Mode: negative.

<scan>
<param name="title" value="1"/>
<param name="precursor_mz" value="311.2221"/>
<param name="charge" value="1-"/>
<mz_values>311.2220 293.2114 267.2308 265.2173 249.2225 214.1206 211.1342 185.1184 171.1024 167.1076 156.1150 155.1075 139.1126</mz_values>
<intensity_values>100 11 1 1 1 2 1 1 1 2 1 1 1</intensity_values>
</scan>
Composition C18H31O4-; not identified further. RT 5.5 min. CE 30.
Fragment ions: m/z 139.1126 C9H15O- | m/z 155.1075 C9H15O2- | m/z 167.1076 C10H15O2- | m/z 171.1024 C9H15O3- | m/z 185.1184 C10H17O3- | m/z 211.1342 C12H19O3- | m/z 249.2225 C17H29O- (loss of CH2O3) | m/z 265.2173 C17H29O2- (loss of CH2O2) | m/z 293.2114 C18H29O3- (loss of H2O) | m/z 311.2220 precursor

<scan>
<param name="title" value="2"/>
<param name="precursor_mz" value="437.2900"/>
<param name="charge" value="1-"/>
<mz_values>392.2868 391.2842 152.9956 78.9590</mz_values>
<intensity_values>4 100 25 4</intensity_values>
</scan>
Composition C25H41O6-; not identified further. Likely class: Steroids and steroid derivatives. RT 5.5 min. CE 30.
Fragment ions: m/z 391.2842 C24H39O4- (loss of CH2O2)

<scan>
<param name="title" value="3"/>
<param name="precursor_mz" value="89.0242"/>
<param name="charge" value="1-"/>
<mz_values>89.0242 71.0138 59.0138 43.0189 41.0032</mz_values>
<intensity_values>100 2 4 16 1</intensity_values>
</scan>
Composition C3H5O3-; not identified further. RT 5.5 min. CE 30.
Fragment ions: m/z 41.0032 C2HO- (loss of CH4O2) | m/z 43.0189 C2H3O- (loss of CH2O2) | m/z 59.0138 C2H3O2- (loss of CH2O) | m/z 71.0138 C3H3O2- (loss of H2O) | m/z 89.0242 precursor

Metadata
Organism: Mus musculus
MS platform: Thermo Orbitrap Exploris 120
Preparation in this study: Ileal contents extracted with 80% methanol-water by vortex and ultrasonication at low temperature; ACQUITY UPLC HSS T3 column; Thermo Orbitrap Exploris 120, DDA, positive and negative HESI modes; QC injected periodically.
Run details: strain: C57BL/6J; dose: 12 mg/kg; extract: 80% methanol-water; time: 8 weeks; treatment: sodium fluoride (gavage); material: ileal contents
Project: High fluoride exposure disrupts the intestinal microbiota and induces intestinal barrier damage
